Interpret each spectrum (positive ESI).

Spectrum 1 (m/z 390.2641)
79.0545 26 C6H7+
81.0701 32 C6H9+
93.0700 35 C7H9+
95.0857 26 C7H11+
107.0857 31 C8H11+
109.1013 30 C8H13+
131.0857 27 C10H11+
135.1169 30 C10H15+
163.0392 52 C9H7O3+
171.1169 25 C13H15+
181.0498 52 C9H9O4+
213.0756 27
313.1805 71 C20H25O3+ loss of C3H11NO
345.2065 100 C21H29O4+ loss of C2H7N
Call: Ion formula probably C23H36NO4+. RT = 10.6 min

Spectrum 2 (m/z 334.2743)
79.0546 42 C6H7+
81.0701 51 C6H9+
91.0544 49 C7H7+
93.0700 48 C7H9+
95.0856 45 C7H11+
97.0650 57 C6H9O+
105.0700 49 C8H9+
107.0856 40 C8H11+
117.0700 56 C9H9+
131.0857 70 C10H11+
133.1012 39 C10H13+
145.1013 64 C11H13+
159.1171 42 C12H15+
187.1483 100 C14H19+
Call: Likely formula C21H32O2 ([M+NH4]+, ion C21H36NO2+). RT = 10.6 min

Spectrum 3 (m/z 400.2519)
79.0545 30 C6H7+
87.0442 40 C4H7O2+
91.0543 31 C7H7+
93.0700 42 C7H9+
107.0857 42 C8H11+
113.0420 60 C6H9S+
115.0577 100 C6H11S+
119.0857 48 C9H11+
133.1013 33 C10H13+
145.0683 63 C7H13OS+
153.0733 43 C9H13S+
153.0911 48 C9H13O2+
319.1721 39 C19H27O2S+ loss of C2H11NO2
351.1988 75 C20H31O3S+ loss of CH7NO
Call: Ion formula probably C21H38NO4S+. RT = 10.6 min

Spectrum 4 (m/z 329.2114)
79.0545 40 C6H7+
81.0701 44 C6H9+
91.0543 68 C7H7+
93.0700 37 C7H9+
95.0492 30 C6H7O+
97.0649 100 C6H9O+
105.0700 53 C8H9+
117.0700 40 C9H9+
119.0857 55 C9H11+
131.0856 63 C10H11+
147.0805 31 C10H11O+
149.0963 46 C10H13O+
297.1851 84 C20H25O2+ loss of CH4O
329.2118 38 precursor
Call: Ion formula C21H29O3+; adduct and structure open. RT = 10.6 min

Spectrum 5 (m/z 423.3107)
81.0701 49 C6H9+
93.0700 21 C7H9+
95.0856 67 C7H11+
107.0856 46 C8H11+
109.1013 40 C8H13+
121.1013 50 C9H13+
125.0962 17 C8H13O+
135.1170 27 C10H15+
137.1326 23 C10H17+
149.1327 13 C11H17+
151.1483 53 C11H19+
177.1640 75 C13H21+
195.1745 100 C13H23O+
227.2008 39 C14H27O2+
Call: Ion formula C25H43O5+; adduct and structure open. RT = 10.6 min

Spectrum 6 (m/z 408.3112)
79.0545 57 C6H7+
81.0701 68 C6H9+
91.0543 60 C7H7+
93.0700 100 C7H9+
95.0856 64 C7H11+
105.0700 63 C8H9+
107.0856 66 C8H11+
117.0700 61 C9H9+
119.0856 71 C9H11+
131.0857 74 C10H11+
133.1014 62 C10H13+
135.0805 67 C9H11O+
145.1013 62 C11H13+
159.1171 51 C12H15+
Call: Ion formula C24H42NO4+; adduct and structure open. RT = 10.6 min

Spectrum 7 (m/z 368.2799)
81.0701 100 C6H9+
93.0700 52 C7H9+
95.0856 94 C7H11+
105.0699 40 C8H9+
107.0856 39 C8H11+
109.1012 47 C8H13+
119.0856 49 C9H11+
121.1012 42 C9H13+
133.1012 37 C10H13+
175.1482 53 C13H19+
193.1588 49 C13H21O+
213.1639 43
333.2789 97
350.2118 53
Call: Ion formula C21H38NO4+; adduct and structure open. RT = 10.6 min

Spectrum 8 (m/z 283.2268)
81.0701 16 C6H9+
85.1013 49 C6H13+
93.0700 7 C7H9+
95.0856 15 C7H11+
109.1013 6 C8H13+
113.0961 49 C7H13O+
121.1012 19 C9H13+
123.1168 7 C9H15+
139.1118 9 C9H15O+
141.1275 26 C9H17O+
155.1068 100 C9H15O2+
223.2058 18 C15H27O+ loss of C2H4O2
233.1902 8 C16H25O+ loss of CH6O2
251.2007 29 C16H27O2+ loss of CH4O
Call: Ion formula C17H31O3+; adduct and structure open. RT = 10.7 min

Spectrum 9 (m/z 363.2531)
79.0545 38 C6H7+
81.0701 37 C6H9+
91.0543 42 C7H7+
93.0700 78 C7H9+
95.0856 24 C7H11+
105.0700 32 C8H9+
107.0493 88 C7H7O+
107.0856 47 C8H11+
117.0700 31 C9H9+
119.0856 30 C9H11+
131.0856 37 C10H11+
133.1013 29 C10H13+
135.0805 100 C9H11O+
149.0963 60 C10H13O+
Call: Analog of 7-hydroxy-1,4a-dimethyl-9-oxo-7-propan-2-yl-2,3,4,4b,5,6,10,10a-octahydrophenanthrene-1-carboxylic acid (CC(C)C1(O)C=C2C(=O)CC3C(C)(C(=O)O)CCCC3(C)C2CC1); mass difference +28.0313, +C2H4. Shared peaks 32, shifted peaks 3. So [M+H]+ of C22H34O4. Treat the relationship as a lead only. RT = 10.7 min

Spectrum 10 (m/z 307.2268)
79.0545 15 C6H7+
81.0701 21 C6H9+
93.0700 20 C7H9+
95.0856 16 C7H11+
97.0649 14 C6H9O+
105.0700 18 C8H9+
107.0856 20 C8H11+
119.0857 19 C9H11+
133.1013 24 C10H13+
137.0963 16 C9H13O+
147.1171 15 C11H15+
177.1276 16 C12H17O+
219.1746 19 C15H23O+ loss of C4H8O2
275.2009 100 C18H27O2+ loss of CH4O
Call: Ion formula C19H31O3+; adduct and structure open. RT = 10.7 min

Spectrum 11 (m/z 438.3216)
81.0701 52 C6H9+
89.0598 50
93.0700 41 C7H9+
95.0856 50 C7H11+
107.0857 51 C8H11+
119.0856 42 C9H11+
121.1012 50 C9H13+
131.0856 41 C10H11+
133.1012 40 C10H13+
185.1325 40 C14H17+
277.1798 40 C17H25O3+
402.3003 44 C25H40NO3+ loss of 2 H2O
420.3112 100 C25H42NO4+ loss of H2O
438.3213 49 precursor
Call: Ion formula C25H44NO5+; adduct and structure open. RT = 10.7 min

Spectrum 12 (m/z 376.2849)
79.0545 27 C6H7+
81.0701 21 C6H9+
91.0543 21 C7H7+
93.0700 34 C7H9+
97.0649 100 C6H9O+
117.0700 20 C9H9+
121.1013 22 C9H13+
131.0857 24 C10H11+
145.1013 20 C11H13+
149.0963 30 C10H13O+
169.1013 20 C13H13+
187.1120 26 C13H15O+
299.2008 39 C20H27O2+ loss of C3H11NO
331.2274 24 C21H31O3+ loss of C2H7N
Call: Ion formula C23H38NO3+; adduct and structure open. RT = 10.7 min

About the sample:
Source given for the study: Ocean Environmental Samples
Instrument: Q Exactive
Setting: ocean, CCE P2107 cruise
Method: Q Exactive
Project: 220420 CCEP2107JA EnvMetabOrbi
Accession: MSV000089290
